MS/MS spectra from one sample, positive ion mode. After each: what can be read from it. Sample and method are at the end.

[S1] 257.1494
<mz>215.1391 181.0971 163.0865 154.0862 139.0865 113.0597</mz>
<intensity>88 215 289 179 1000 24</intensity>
<assignment>"C10H19N2O3+ loss of C2H2O" "C9H13N2O2+ loss of C3H8O2" "C9H11N2O+ loss of C3H10O3" "C8H12NO2+" "C7H11N2O+" ""</assignment>
Call: Formula only (level 4): C12H20N2O4, [M+H]+. Retention 3.8 min.

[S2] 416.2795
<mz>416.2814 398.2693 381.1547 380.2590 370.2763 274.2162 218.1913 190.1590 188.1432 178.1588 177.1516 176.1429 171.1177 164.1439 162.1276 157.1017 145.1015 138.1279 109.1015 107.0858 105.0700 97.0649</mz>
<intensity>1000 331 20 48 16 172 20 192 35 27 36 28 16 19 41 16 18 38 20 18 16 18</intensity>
<assignment>"C25H38NO4+ (precursor)" "C25H36NO3+ loss of H2O" "" "C25H34NO2+ loss of 2 H2O" "" "C18H28NO+" "C15H24N+" "C13H20N+" "C13H18N+" "C12H20N+" "C12H19N+•" "C12H18N+" "C13H15+" "C11H18N+" "C11H16N+" "C12H13+" "C11H13+" "C9H16N+" "C8H13+" "C8H11+" "C8H9+" "C6H9O+"</assignment>
Call: C25H38NO4+; most likely C25H37NO4 as [M+H]+. No structure assigned. Retention 5.4 min.
Chance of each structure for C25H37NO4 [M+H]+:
  Phomacin C, CC1=CC2C=C(C)C(C)C3C(CC(C)C)NC(=O)C23C(=O)C=CC(O)CC(CO)C1 9%
  Cytochrysin B, CC1=CC2C=C(C)C(C)C3C(CC(C)C)NC(=O)C23OC(=O)C=CC(O)CC(C)C1 4%
  other 87%

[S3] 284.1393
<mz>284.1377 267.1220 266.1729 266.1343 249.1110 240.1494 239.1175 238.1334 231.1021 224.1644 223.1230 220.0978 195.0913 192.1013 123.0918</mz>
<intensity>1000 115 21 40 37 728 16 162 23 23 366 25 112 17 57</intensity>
<assignment>"C16H18N3O2+ (precursor)" "" "" "" "" "C15H18N3+ loss of CO2" "" "C15H16N3+ loss of CH2O2" "" "" "C15H15N2+ loss of CH3NO2" "" "C13H11N2+ loss of C3H7NO2" "" "C7H11N2+"</assignment>
Call: Ion formula probably C16H18N3O2+. Retention 4.3 min.

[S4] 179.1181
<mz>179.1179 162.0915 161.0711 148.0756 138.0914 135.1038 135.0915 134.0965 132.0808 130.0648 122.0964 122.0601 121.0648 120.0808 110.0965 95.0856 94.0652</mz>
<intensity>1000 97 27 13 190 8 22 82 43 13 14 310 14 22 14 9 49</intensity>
<assignment>"C10H15N2O+ (precursor)" "C10H12NO+ loss of NH3" "" "C9H10NO+ loss of CH5N" "C8H12NO+ loss of C2H3N" "" "C8H11N2+ loss of C2H4O" "C9H12N+ loss of CH3NO" "C9H10N+ loss of CH5NO" "C9H8N+ loss of CH7NO" "C8H12N+ loss of C2H3NO" "C7H8NO+ loss of C3H7N" "C8H9O+ loss of C2H6N2" "C8H10N+ loss of C2H5NO" "C7H12N+ loss of C3H3NO" "" "C6H8N+ loss of C4H7NO"</assignment>
Call: Composition C10H15N2O+; not identified further. Retention 0.9 min.

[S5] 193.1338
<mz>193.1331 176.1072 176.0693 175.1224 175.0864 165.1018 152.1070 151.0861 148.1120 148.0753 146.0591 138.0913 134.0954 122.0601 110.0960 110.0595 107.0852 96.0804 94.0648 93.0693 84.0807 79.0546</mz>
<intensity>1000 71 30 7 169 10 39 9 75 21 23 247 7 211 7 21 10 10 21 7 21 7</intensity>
<assignment>"C11H17N2O+ (precursor)" "C11H14NO+ loss of NH3" "" "" "" "C9H13N2O+ loss of C2H4" "C9H14NO+ loss of C2H3N" "" "C10H14N+ loss of CH3NO" "C9H10NO+ loss of C2H7N" "" "C8H12NO+ loss of C3H5N" "" "C7H8NO+ loss of C4H9N" "" "C6H8NO+ loss of C5H9N" "C8H11+ loss of C3H6N2O" "C6H10N+ loss of C5H7NO" "C6H8N+ loss of C5H9NO" "" "C5H10N+" ""</assignment>
Call: Composition C11H17N2O+; not identified further. Retention 1.0 min.

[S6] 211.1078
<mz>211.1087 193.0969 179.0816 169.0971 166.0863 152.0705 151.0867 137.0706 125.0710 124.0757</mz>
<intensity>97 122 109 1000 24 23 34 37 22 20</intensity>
<assignment>"C10H15N2O3+ (precursor)" "C10H13N2O2+ loss of H2O" "C9H11N2O2+ loss of CH4O" "C8H13N2O2+ loss of C2H2O" "" "" "" "" "" ""</assignment>
Call: C10H15N2O3+; most likely C10H14N2O3 as [M+H]+. No structure assigned. Retention 2.5 min.

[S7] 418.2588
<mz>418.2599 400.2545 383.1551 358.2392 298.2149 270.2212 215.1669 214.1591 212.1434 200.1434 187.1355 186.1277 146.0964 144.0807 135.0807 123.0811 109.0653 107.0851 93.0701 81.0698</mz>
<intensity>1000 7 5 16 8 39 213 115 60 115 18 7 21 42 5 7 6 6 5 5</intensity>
<assignment>"C24H36NO5+ (precursor)" "" "" "" "" "C19H28N+" "C15H21N+•" "C15H20N+" "C15H18N+" "C14H18N+" "" "" "C10H12N+" "C10H10N+" "" "" "" "" "" ""</assignment>
Call: Ion formula probably C24H36NO5+. Retention 5.1 min.

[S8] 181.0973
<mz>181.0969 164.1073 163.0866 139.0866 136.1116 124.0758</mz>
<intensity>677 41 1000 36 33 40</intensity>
<assignment>"C9H13N2O2+ (precursor)" "" "C9H11N2O+ loss of H2O" "" "" ""</assignment>
Call: Composition C9H13N2O2+; not identified further. Retention 1.0 min.

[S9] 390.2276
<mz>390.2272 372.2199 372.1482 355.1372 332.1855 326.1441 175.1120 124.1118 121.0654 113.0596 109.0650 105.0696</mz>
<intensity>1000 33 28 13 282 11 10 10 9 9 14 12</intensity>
<assignment>"C22H32NO5+ (precursor)" "" "" "" "C19H26NO4+ loss of C3H6O" "" "" "" "" "" "C7H9O+" "C8H9+"</assignment>
Call: Ion formula probably C22H32NO5+. Retention 3.7 min.

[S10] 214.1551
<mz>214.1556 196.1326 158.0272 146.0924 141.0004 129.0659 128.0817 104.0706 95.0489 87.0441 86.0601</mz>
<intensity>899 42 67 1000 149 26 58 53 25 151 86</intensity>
<assignment>"C10H20N3O2+ (precursor)" "" "" "C5H12N3O2+ loss of C5H8" "" "" "C5H10N3O+ loss of C5H10O" "C4H10NO2+" "" "C4H7O2+" "C4H8NO+"</assignment>
Call: C10H20N3O2+; most likely C10H19N3O2 as [M+H]+. No structure assigned. Retention 3.7 min.
Chance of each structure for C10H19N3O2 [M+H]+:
  CC(C)=CCNC(N)=NCCCC(=O)O 21%
  N-(3-carboxypropyl)-N-(3-methyl-2-butenyl) guanidine, CC(C)=CCN(CCCC(=O)O)C(=N)N 10%
  CC(C)=CCOC(=O)CCCN=C(N)N (in silico) 6%
  other 63%

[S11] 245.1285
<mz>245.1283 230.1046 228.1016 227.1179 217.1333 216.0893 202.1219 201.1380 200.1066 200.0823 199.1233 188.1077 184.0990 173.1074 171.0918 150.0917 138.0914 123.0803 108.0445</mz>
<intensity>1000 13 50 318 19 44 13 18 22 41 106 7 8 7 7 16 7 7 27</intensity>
<assignment>"C14H17N2O2+ (precursor)" "" "C14H14NO2+ loss of NH3" "C14H15N2O+ loss of H2O" "C13H17N2O+ loss of CO" "C12H12N2O2+•" "C13H16NO+ loss of HNCO" "C13H17N2+ loss of CO2" "C13H14NO+ loss of CH3NO" "C13H12O2+•" "C13H15N2+ loss of CH2O2" "" "" "" "" "C9H12NO+ loss of C5H5NO" "" "" "C6H6NO+"</assignment>
Call: Composition C14H17N2O2+; not identified further. Retention 3.5 min.

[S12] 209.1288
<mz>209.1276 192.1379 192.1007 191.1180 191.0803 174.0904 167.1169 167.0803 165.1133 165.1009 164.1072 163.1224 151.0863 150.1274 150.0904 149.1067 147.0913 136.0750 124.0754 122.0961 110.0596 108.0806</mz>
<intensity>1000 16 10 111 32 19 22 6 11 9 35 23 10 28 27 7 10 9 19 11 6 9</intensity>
<assignment>"C11H17N2O2+ (precursor)" "" "" "C11H15N2O+ loss of H2O" "" "C11H12NO+ loss of H2O + NH3" "" "" "" "" "C10H14NO+ loss of CH3NO" "C10H15N2+ loss of CH2O2" "C8H11N2O+ loss of C3H6O" "C10H16N+ loss of CHNO2" "C9H12NO+ loss of C2H5NO" "C9H13N2+ loss of C2H4O2" "C9H11N2+ loss of C2H6O2" "C8H10NO+ loss of C3H7NO" "C7H10NO+ loss of C4H7NO" "C8H12N+ loss of C3H5NO2" "C6H8NO+ loss of C5H9NO" "C7H10N+"</assignment>
Call: Ion formula probably C11H17N2O2+. Retention 1.0 min.

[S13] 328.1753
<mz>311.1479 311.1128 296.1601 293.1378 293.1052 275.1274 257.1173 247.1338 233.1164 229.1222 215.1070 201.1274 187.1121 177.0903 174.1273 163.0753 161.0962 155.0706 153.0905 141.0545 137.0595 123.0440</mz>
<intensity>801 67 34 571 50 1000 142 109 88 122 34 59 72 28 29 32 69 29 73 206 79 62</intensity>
<assignment>"C16H23O6+ loss of NH3" "" "" "C16H21O5+ loss of H2O + NH3" "" "C16H19O4+ loss of 2 H2O + NH3" "C16H17O3+ loss of H9NO3" "C15H19O3+ loss of CH7NO3" "C14H17O3+ loss of C2H9NO3" "C15H17O2+ loss of CH9NO4" "C14H15O2+" "" "" "C11H13O2+" "" "C10H11O2+" "C11H13O+" "" "" "" "C8H9O2+" "C7H7O2+"</assignment>
Call: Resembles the [M+NH4]+ spectrum of Isolactarorufin (CC1(C)CC2C(C1)C(C)(O)C13CC1(COC3=O)C2O, m/z 284.1856); the precursor differs by +CO2. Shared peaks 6, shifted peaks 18. Ion C16H26NO6+, neutral C16H22O6. Treat the relationship as a lead only. Retention 3.4 min.

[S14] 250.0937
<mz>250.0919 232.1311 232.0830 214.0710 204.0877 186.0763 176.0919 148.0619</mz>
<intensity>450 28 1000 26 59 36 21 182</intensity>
<assignment>"C10H12N5O3+ (precursor)" "" "C10H10N5O2+ loss of H2O" "" "C9H10N5O+ loss of CH2O2" "" "" "C6H6N5+"</assignment>
Call: C10H12N5O3+; most likely C10H11N5O3 as [M+H]+. No structure assigned. Retention 0.9 min.
Chance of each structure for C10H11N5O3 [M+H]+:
  O=C(O)C(=CCNc1ncnc2nc[nH]c12)CO (in silico) 8%
  8,5'-Cyclo-2'-deoxyadenosine, Nc1ncnc2c1nc1n2C2CC(O)C(O2)C1O 6%
  other 86%

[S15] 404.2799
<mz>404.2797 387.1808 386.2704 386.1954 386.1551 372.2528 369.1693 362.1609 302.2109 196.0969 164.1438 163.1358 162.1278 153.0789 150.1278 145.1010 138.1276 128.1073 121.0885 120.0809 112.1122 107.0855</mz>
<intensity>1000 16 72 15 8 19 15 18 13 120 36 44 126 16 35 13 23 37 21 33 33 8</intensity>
<assignment>"C24H38NO4+ (precursor)" "" "C24H36NO3+ loss of H2O" "" "" "C23H34NO3+ loss of CH4O" "" "" "C19H28NO2+" "C10H14NO3+" "C11H18N+" "C11H17N+•" "C11H16N+" "C8H11NO2+•" "C10H16N+" "C11H13+" "C9H16N+" "C7H14NO+" "C8H11N+•" "C8H10N+" "C7H14N+" "C8H11+"</assignment>
Call: Ion formula probably C24H38NO4+. Retention 5.9 min.

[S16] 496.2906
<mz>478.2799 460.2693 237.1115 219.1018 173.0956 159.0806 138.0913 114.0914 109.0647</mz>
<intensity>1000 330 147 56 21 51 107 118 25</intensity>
<assignment>"C26H40NO7+ loss of H2O" "C26H38NO6+ loss of 2 H2O" "C13H17O4+" "C13H15O3+" "" "C11H11O+" "C8H12NO+" "C6H12NO+" ""</assignment>
Call: Composition C26H42NO8+; not identified further. Retention 4.4 min.

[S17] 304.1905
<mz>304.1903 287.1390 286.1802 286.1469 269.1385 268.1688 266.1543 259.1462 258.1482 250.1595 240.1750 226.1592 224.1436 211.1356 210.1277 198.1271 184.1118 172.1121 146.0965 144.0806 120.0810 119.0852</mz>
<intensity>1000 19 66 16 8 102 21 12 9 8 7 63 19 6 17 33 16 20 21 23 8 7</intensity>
<assignment>"C18H26NO3+ (precursor)" "" "C18H24NO2+ loss of H2O" "" "" "C18H22NO+ loss of 2 H2O" "" "" "C16H20NO2+ loss of C2H6O" "C18H20N+ loss of 3 H2O" "C17H22N+ loss of CH2O2 + H2O" "C16H20N+ loss of C2H6O3" "C16H18N+ loss of C2H8O3" "" "C15H16N+ loss of C3H10O3" "C14H16N+" "C13H14N+" "C12H14N+" "C10H12N+" "C10H10N+" "C8H10N+" "C9H11+"</assignment>
Call: Composition C18H26NO3+; not identified further. Possibly formed in the source. Retention 4.0 min.

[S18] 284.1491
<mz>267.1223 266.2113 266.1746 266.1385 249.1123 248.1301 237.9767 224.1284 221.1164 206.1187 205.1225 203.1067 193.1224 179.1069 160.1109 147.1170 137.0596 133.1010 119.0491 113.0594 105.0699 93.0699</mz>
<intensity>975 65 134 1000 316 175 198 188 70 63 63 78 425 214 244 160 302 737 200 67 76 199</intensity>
<assignment>"C14H19O5+ loss of NH3" "" "" "C14H20NO4+ loss of H2O" "C14H17O4+ loss of H2O + NH3" "" "" "C12H18NO3+ loss of C2H4O2" "C13H17O3+ loss of CH5NO2" "" "C13H17O2+ loss of CH5NO3" "C13H15O2+ loss of CH7NO3" "C12H17O2+ loss of C2H5NO3" "C11H15O2+" "" "C11H15+" "C8H9O2+" "C10H13+" "C8H7O+" "C6H9O2+" "C8H9+" "C7H9+"</assignment>
Call: Composition C14H22NO5+; not identified further. Retention 4.4 min.

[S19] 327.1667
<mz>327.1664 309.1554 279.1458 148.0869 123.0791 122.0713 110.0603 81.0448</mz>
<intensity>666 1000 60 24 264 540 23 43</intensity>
<assignment>"C14H23N4O5+ (precursor)" "C14H21N4O4+ loss of H2O" "C13H19N4O3+ loss of CH4O2" "" "C6H9N3+•" "C6H8N3+" "" "C4H5N2+"</assignment>
Call: Ion formula probably C14H23N4O5+. Retention 0.9 min.

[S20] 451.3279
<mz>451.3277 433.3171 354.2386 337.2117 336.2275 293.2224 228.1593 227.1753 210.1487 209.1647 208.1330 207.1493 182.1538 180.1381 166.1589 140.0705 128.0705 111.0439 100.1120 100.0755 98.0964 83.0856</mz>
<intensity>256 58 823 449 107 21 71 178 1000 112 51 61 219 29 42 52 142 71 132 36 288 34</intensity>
<assignment>"C24H43N4O4+ (precursor)" "C24H41N4O3+ loss of H2O" "C18H32N3O4+ loss of C6H11N" "C18H29N2O4+" "C18H30N3O3+" "" "C12H22NO3+" "C12H23N2O2+" "C12H20NO2+" "C12H21N2O+" "C12H18NO2+" "C12H19N2O+" "C11H20NO+" "" "C11H20N+" "C7H10NO2+" "C6H10NO2+" "C6H7O2+" "C6H14N+" "" "C6H12N+" ""</assignment>
Call: C24H43N4O4+; most likely C24H42N4O4 as [M+H]+. No structure assigned. Likely class: Lactams. Retention 4.7 min.
Chance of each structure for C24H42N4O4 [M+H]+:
  O=C1CCCCC(=O)NCCCCCCNC(=O)CCCCC(=O)NCCCCC=CN1 (in silico) 15%
  other 85%

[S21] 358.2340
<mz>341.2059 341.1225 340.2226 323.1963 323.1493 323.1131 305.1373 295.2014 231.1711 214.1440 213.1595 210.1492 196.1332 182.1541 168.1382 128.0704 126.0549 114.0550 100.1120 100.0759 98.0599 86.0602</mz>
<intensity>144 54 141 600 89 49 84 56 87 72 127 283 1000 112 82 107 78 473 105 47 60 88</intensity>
<assignment>"C17H29N2O5+ loss of NH3" "" "C17H30N3O4+ loss of H2O" "C17H27N2O4+ loss of H2O + NH3" "" "" "" "C16H27N2O3+ loss of CH5NO2" "C11H23N2O3+" "C11H20NO3+" "C11H21N2O2+" "C12H20NO2+" "C11H18NO2+" "C11H20NO+" "C10H18NO+" "C6H10NO2+" "C6H8NO2+" "C5H8NO2+" "C6H14N+" "C5H10NO+" "C5H8NO+" "C4H8NO+"</assignment>
Call: C17H32N3O5+; most likely C17H31N3O5 as [M+H]+. No structure assigned. Retention 3.6 min.

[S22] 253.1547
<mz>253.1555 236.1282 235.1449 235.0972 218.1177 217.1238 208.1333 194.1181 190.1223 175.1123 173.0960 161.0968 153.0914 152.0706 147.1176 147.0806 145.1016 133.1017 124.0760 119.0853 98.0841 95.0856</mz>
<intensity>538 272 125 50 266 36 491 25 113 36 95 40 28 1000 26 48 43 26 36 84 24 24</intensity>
<assignment>"C13H21N2O3+ (precursor)" "C13H18NO3+ loss of NH3" "C13H19N2O2+ loss of H2O" "" "C13H16NO2+ loss of H2O + NH3" "" "C12H18NO2+ loss of CH3NO" "" "C12H16NO+ loss of CH5NO2" "" "C12H13O+ loss of CH8N2O2" "" "" "C8H10NO2+" "" "C10H11O+" "C11H13+" "" "" "C9H11+" "" ""</assignment>
Call: Ion formula probably C13H21N2O3+. Retention 3.5 min.

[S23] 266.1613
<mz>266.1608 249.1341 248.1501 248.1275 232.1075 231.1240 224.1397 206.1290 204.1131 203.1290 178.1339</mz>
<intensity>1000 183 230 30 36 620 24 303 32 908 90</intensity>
<assignment>"C12H20N5O2+ (precursor)" "C12H17N4O2+ loss of NH3" "C12H18N5O+ loss of H2O" "" "" "C12H15N4O+ loss of H2O + NH3" "" "C11H16N3O+ loss of CH4N2O" "" "C11H15N4+ loss of CH5NO2" "C10H16N3+ loss of C2H4N2O2"</assignment>
Call: C12H20N5O2+; most likely C12H19N5O2 as [M+H]+. No structure assigned. Retention 4.5 min.

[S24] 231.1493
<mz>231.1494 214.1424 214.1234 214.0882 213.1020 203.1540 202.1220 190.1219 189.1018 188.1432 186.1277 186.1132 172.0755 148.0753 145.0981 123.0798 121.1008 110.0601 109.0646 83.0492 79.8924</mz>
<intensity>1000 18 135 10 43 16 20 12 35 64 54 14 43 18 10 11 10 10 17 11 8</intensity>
<assignment>"C14H19N2O+ (precursor)" "" "C14H16NO+ loss of NH3" "" "" "C13H19N2+ loss of CO" "C13H16NO+ loss of CH3N" "C12H16NO+ loss of C2H3N" "C11H13N2O+ loss of C3H6" "C13H18N+ loss of HNCO" "C13H16N+ loss of CH3NO" "" "C11H10NO+ loss of C3H9N" "C9H10NO+ loss of C5H9N" "" "C8H11O+" "C9H13+" "C6H8NO+" "C7H9O+" "C5H7O+" ""</assignment>
Call: Composition C14H19N2O+; not identified further. Retention 2.5 min.

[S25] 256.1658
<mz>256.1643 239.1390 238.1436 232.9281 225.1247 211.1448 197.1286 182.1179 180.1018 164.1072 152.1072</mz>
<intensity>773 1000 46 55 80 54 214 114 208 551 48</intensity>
<assignment>"C12H22N3O3+ (precursor)" "C12H19N2O3+ loss of NH3" "" "" "" "C11H19N2O2+ loss of CH3NO" "C10H17N2O2+ loss of C2H5NO" "C10H16NO2+ loss of C2H6N2O" "C10H14NO2+ loss of C2H8N2O" "C10H14NO+ loss of C2H8N2O2" "C9H14NO+"</assignment>
Call: Composition C12H22N3O3+; not identified further. Retention 0.9 min.

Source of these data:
Source given for the study: environmental samples
Instrument: Q Exactive
Material: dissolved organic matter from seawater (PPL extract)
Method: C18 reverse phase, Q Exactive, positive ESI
Extract: solid phase extraction (PPL), methanol
Title: Lab ETNP 2017 and 2018
